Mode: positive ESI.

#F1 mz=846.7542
46.066 = 104
113.098 = 67
487.281 = 69
527.481 = 76 "C36H63O2+"
547.471 = 945 "C35H63O4+"
548.477 = 85
549.486 = 999 "C35H65O4+"
550.489 = 288
573.487 = 563 "C37H65O4+"
574.485 = 80 "C36H64NO4+"
575.501 = 463 "C37H67O4+"
576.514 = 93
601.515 = 561 "C39H69O4+"
602.508 = 129
633.503 = 73
689.537 = 65
719.960 = 57
846.753 = 990 "precursor"
Result: Ion formula C53H100NO6+; adduct and structure open. Class: Glycerolipids. tR 58.0 min.

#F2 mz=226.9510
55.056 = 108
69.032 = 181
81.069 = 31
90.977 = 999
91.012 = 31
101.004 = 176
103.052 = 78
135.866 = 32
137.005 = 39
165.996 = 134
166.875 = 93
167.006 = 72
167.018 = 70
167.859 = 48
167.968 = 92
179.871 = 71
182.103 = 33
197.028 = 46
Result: Unknown. tR 57.8 min.

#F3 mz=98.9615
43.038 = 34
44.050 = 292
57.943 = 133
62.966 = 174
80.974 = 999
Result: No annotation. tR 53.6 min.

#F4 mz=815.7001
184.072 = 999 "C5H15NO4P+"
185.075 = 65
815.700 = 422 "precursor"
Result: sphingomyelin; SM 42:1;O2; C47H95N2O6P; [M+H]+. tR 51.4 min.

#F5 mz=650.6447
135.118 = 34
252.267 = 59 "C17H34N+"
264.268 = 999 "C18H34N+"
265.271 = 92
282.278 = 125 "C18H36NO+"
602.624 = 41 "C41H80NO+"
614.622 = 162 "C42H80NO+"
615.625 = 36
632.632 = 673 "C42H82NO2+"
633.635 = 188
Result: Fragments are those of a ceramide. Mass fits Cer 18:1;O2/24:0, C42H83NO3, as [M+H]+. tR 51.9 min.

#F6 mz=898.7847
91.056 = 85
95.084 = 35
158.962 = 41
163.146 = 49
243.209 = 39
261.220 = 52 "C18H29O+"
265.249 = 51
299.272 = 41 "C22H35+"
337.270 = 41
561.477 = 58
599.500 = 556 "C39H67O4+"
600.508 = 86
601.518 = 999 "C39H69O4+"
602.522 = 113
727.263 = 47
881.757 = 253 "C57H101O6+"
882.765 = 38
898.783 = 809 "precursor"
Result: Lipid: TG 54:5 (C57H100O6, [M+NH4]+). tR 65.5 min.

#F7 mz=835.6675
86.097 = 24 "C5H12N+"
146.981 = 9
652.597 = 47
776.589 = 128 "C44H84NNaO6P+"
777.595 = 20
835.665 = 999 "precursor"
Result: [M+Na]+ of SM 42:2;O2, C47H93N2O6P. tR 49.9 min.

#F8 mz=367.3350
71.084 = 313
81.070 = 659 "C6H9+"
83.085 = 450 "C6H11+"
95.085 = 335 "C7H11+"
105.068 = 258
107.085 = 364 "C8H11+"
109.103 = 281
121.099 = 161
133.099 = 523
135.114 = 226
145.098 = 154
159.116 = 599 "C12H15+"
173.132 = 402 "C13H17+"
187.146 = 167
188.091 = 164
205.195 = 237 "C15H25+"
219.112 = 176
367.335 = 999 "precursor"
Result: Ion formula C27H43+; adduct and structure open. Class: Steroids and steroid derivatives. tR 57.1 min.
Ranked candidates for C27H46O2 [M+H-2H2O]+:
- 22R-hydroxycholesterol (LMST01010086), CC(C)CCC(O)C(C)C1CCC2C3CC=C4CC(O)CCC4(C)C3CCC12C (8%)
- cholest-5-ene-3beta,24-diol, CC(C)C(O)CCC(C)C1CCC2C3CC=C4CC(O)CCC4(C)C3CCC12C (6%)
- 4beta-hydroxy-cholesterol (LMST01010014), CC(C)CCCC(C)C1CCC2C3CC=C4C(O)C(O)CCC4(C)C3CCC12C (5%)
- 25-Hydroxycholesterol, CC(CCCC(C)(C)O)C1CCC2C3CC=C4CC(O)CCC4(C)C3CCC12C (5%)
- other (76%)

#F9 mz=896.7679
81.070 = 134 "C6H9+"
83.083 = 197
107.085 = 130 "C8H11+"
147.114 = 117
159.117 = 117 "C12H15+"
243.211 = 82 "C18H27+"
261.221 = 144 "C18H29O+"
262.216 = 89 "C17H28NO+"
278.218 = 106
597.358 = 82
597.485 = 469 "C39H65O4+"
599.502 = 999 "C39H67O4+"
601.516 = 346 "C39H69O4+"
603.542 = 104
692.848 = 124
877.029 = 93
879.737 = 211 "C57H99O6+"
880.735 = 121 "C56H98NO6+"
Result: [M+NH4]+ of TG 54:6, C57H98O6 (rule-based lipid annotation). Only the total of carbons and double bonds is known. tR 57.2 min.

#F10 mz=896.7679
55.056 = 41
69.070 = 78 "C5H9+"
125.098 = 42
137.128 = 50
141.119 = 37
161.130 = 51
163.145 = 65
189.158 = 36
226.950 = 117
263.233 = 60
599.503 = 999 "C39H67O4+"
600.506 = 265
694.258 = 56
828.551 = 44
879.739 = 322 "C57H99O6+"
880.748 = 95
896.763 = 539 "precursor"
Result: Lipid: TG 54:6 (C57H98O6, [M+NH4]+). Only the total of carbons and double bonds is known. tR 56.5 min.

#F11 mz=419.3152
43.055 = 238 "C3H7+"
57.070 = 343 "C4H9+"
64.979 = 35
71.086 = 999 "C5H11+"
73.028 = 77 "C3H5O2+"
85.101 = 230 "C6H13+"
87.982 = 100
108.044 = 43
116.980 = 92
149.024 = 634 "C8H5O3+"
163.060 = 33
165.052 = 60
201.113 = 179 "C10H17O4+"
204.951 = 34
310.113 = 43
312.803 = 60
351.904 = 61
355.070 = 43
Result: Ion C26H43O4+, likely [M+H]+ of C26H42O4; structure open. Class: Benzene and substituted derivatives. tR 61.8 min.
Ranked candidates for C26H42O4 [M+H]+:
- Diisononyl phthalate, CC(C)CCCCCCOC(=O)c1ccccc1C(=O)OCCCCCCC(C)C (30%)
- Bis(3,5,5-trimethylhexyl) phthalate, CC(CCOC(=O)c1ccccc1C(=O)OCCC(C)CC(C)(C)C)CC(C)(C)C (8%)
- other (62%)

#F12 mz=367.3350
69.070 = 249 "C5H9+"
85.101 = 260 "C6H13+"
95.086 = 508 "C7H11+"
105.068 = 492
109.100 = 511 "C8H13+"
111.117 = 317 "C8H15+"
117.069 = 225 "C9H9+"
125.132 = 582 "C9H17+"
133.099 = 313
135.117 = 314 "C10H15+"
145.101 = 475 "C11H13+"
147.116 = 305 "C11H15+"
151.148 = 232 "C11H19+"
159.115 = 535
161.132 = 374 "C12H17+"
219.210 = 404 "C16H27+"
273.258 = 510 "C20H33+"
367.335 = 999 "precursor"
Result: Ion formula C27H43+; adduct and structure open. tR 57.9 min.

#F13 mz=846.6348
46.065 = 9 "C2H8N+"
86.097 = 35 "C5H12N+"
146.980 = 13 "C2H5NaO4P+"
200.950 = 13
226.952 = 6
288.914 = 5
450.850 = 5
549.416 = 6
575.491 = 16
641.576 = 9
663.572 = 25
664.560 = 7
674.145 = 6
787.425 = 6
787.560 = 124 "C45H81NaO7P+"
788.558 = 12 "C44H80NNaO7P+"
818.646 = 7 "C47H90NNaO6P+"
846.633 = 999 "precursor"
Result: Ion C48H90NNaO7P+, likely [M+Na]+ of C48H90NO7P; structure open. tR 50.2 min.

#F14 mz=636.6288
69.068 = 46
95.085 = 89 "C7H11+"
184.072 = 67
222.877 = 69
238.253 = 110 "C16H32N+"
250.252 = 684 "C17H32N+"
252.272 = 36
264.269 = 634 "C18H34N+"
282.280 = 171 "C18H36NO+"
360.890 = 46
374.015 = 68
558.989 = 126
581.239 = 92
588.610 = 45 "C40H78NO+"
600.603 = 198 "C41H78NO+"
618.422 = 40
618.618 = 999 "C41H80NO2+"
619.622 = 230
Result: Cer 41:1;O2, C41H81NO3, [M+H]+; ceramide by its class-specific fragments. tR 51.1 min.

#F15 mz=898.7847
74.097 = 43 "C4H12N+"
226.951 = 74
261.212 = 34
263.240 = 67
265.248 = 60
339.289 = 43 "C21H39O3+"
526.459 = 47 "C35H60NO2+"
599.499 = 633 "C39H67O4+"
600.509 = 119
601.517 = 999 "C39H69O4+"
602.521 = 329
603.527 = 81
603.576 = 35
622.477 = 39
863.734 = 33
881.754 = 542 "C57H101O6+"
882.762 = 159
898.782 = 862 "precursor"
Result: Level 3: TG 54:5 | C57H100O6 | [M+NH4]+. Only the total of carbons and double bonds is known. tR 66.1 min.

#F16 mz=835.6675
86.097 = 22 "C5H12N+"
146.981 = 8
652.599 = 34
776.592 = 137 "C44H84NNaO6P+"
777.593 = 17
835.666 = 999 "precursor"
Result: [M+Na]+ of SM 42:2;O2, C47H93N2O6P. tR 50.5 min.

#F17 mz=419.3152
43.055 = 562 "C3H7+"
57.071 = 615 "C4H9+"
64.977 = 60
71.086 = 999 "C5H11+"
74.098 = 81
85.102 = 504 "C6H13+"
100.115 = 62
130.157 = 56
139.114 = 156
149.024 = 833 "C8H5O3+"
163.061 = 50
167.035 = 87 "C8H7O4+"
193.192 = 51
239.071 = 72
267.004 = 80
319.223 = 47
368.795 = 70
400.860 = 79
Result: Formula C26H42O4 ([M+H]+), rings plus double bonds: 6. No structure assigned. tR 58.8 min.

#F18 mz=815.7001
184.073 = 999 "C5H15NO4P+"
815.697 = 436 "precursor"
Result: Level 3: SM 42:1;O2 | C47H95N2O6P | [M+H]+. tR 51.9 min.

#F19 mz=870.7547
67.055 = 88 "C5H7+"
107.084 = 126 "C8H11+"
121.099 = 85
123.115 = 82 "C9H15+"
235.165 = 69
262.224 = 93
263.234 = 84
319.254 = 89
523.440 = 92
572.476 = 98
573.488 = 782 "C37H65O4+"
574.487 = 109 "C36H64NO4+"
575.503 = 999 "C37H67O4+"
576.503 = 73
597.487 = 547 "C39H65O4+"
853.727 = 432 "C55H97O6+"
854.733 = 114
870.752 = 794 "precursor"
Result: triacylglycerol; TG 52:5; C55H96O6; [M+NH4]+. Sum composition; the individual chains are not resolved. tR 54.9 min.

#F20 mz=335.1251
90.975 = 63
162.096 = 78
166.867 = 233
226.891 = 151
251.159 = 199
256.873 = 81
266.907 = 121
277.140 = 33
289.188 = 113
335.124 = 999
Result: Unknown. tR 64.0 min.

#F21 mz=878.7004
86.097 = 37
184.072 = 999 "C5H15NO4P+"
810.589 = 34
878.697 = 919 "precursor"
Result: [M+H]+ of PC O-44:5, C52H96NO7P (rule-based lipid annotation). tR 52.2 min.

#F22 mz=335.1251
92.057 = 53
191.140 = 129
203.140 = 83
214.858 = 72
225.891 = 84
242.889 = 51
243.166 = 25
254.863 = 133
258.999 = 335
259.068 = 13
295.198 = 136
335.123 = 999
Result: No annotation. tR 59.5 min.

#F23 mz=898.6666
71.072 = 10
86.096 = 38 "C5H12N+"
146.982 = 12 "C2H5NaO4P+"
218.913 = 7
292.179 = 11
411.704 = 9
430.915 = 6
616.411 = 7
694.787 = 13
715.426 = 16
715.600 = 32
746.645 = 6
830.537 = 9
830.565 = 11
831.526 = 7
839.594 = 113 "C49H85NaO7P+"
840.598 = 22
898.664 = 999 "precursor"
Result: Ion C52H94NNaO7P+, likely [M+Na]+ of C52H94NO7P; structure open. tR 50.8 min.

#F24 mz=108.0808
41.026 = 22
41.039 = 129 "C3H5+"
42.034 = 13 "C2H4N+"
53.039 = 5
65.039 = 77 "C5H5+"
67.054 = 103 "C5H7+"
79.052 = 31
80.051 = 36 "C5H6N+"
81.057 = 28
91.053 = 7 "C7H7+"
93.056 = 53
106.066 = 18
106.121 = 17
108.081 = 999 "precursor"
Result: Ion formula C7H10N+; adduct and structure open. Class: Pyridines and derivatives. tR 53.9 min.

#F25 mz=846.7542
69.070 = 67 "C5H9+"
81.070 = 76 "C6H9+"
93.069 = 80 "C7H9+"
245.229 = 71
311.255 = 56 "C19H35O3+"
547.468 = 359 "C35H63O4+"
548.474 = 89
549.487 = 999 "C35H65O4+"
550.487 = 104
573.485 = 564 "C37H65O4+"
574.493 = 119
575.502 = 707 "C37H67O4+"
576.500 = 94 "C36H66NO4+"
601.515 = 323 "C39H69O4+"
602.524 = 64
710.898 = 48
829.727 = 142 "C53H97O6+"
846.755 = 674 "precursor"
Result: triacylglycerol; TG 50:3; C53H96O6; [M+NH4]+. Only the total of carbons and double bonds is known. tR 58.6 min.

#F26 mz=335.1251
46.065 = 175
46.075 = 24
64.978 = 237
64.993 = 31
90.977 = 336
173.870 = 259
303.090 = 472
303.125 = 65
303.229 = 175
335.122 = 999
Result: Unknown. tR 62.7 min.

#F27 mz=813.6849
60.081 = 52 "C3H10N+"
98.983 = 49 "H4O4P+"
104.106 = 50 "C5H14NO+"
184.072 = 999 "C5H15NO4P+"
790.152 = 45
793.638 = 36
804.558 = 31
813.684 = 427 "precursor"
Result: [M+H]+ of SM 42:2;O2, C47H93N2O6P (rule-based lipid annotation). Sum composition; the individual chains are not resolved. tR 50.8 min.

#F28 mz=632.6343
82.065 = 34
135.118 = 33
232.081 = 46
252.265 = 42
264.268 = 999 "C18H34N+"
265.272 = 59
282.277 = 132 "C18H36NO+"
368.390 = 50 "C24H50NO+"
614.627 = 155 "C42H80NO+"
615.618 = 42
632.634 = 469 "precursor"
Result: Ion formula C42H82NO2+; adduct and structure open. Class: Sphingolipids. tR 52.0 min.

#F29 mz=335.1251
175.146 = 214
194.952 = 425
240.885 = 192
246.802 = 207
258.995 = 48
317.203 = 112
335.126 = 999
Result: No annotation. tR 60.1 min.

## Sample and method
Organism or sample type: Homo sapiens
Instrument: 6545 Q-TOF LC/MS
Title: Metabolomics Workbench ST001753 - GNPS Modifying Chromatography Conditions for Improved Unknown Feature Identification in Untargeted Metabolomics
Keywords: GNPS
Repository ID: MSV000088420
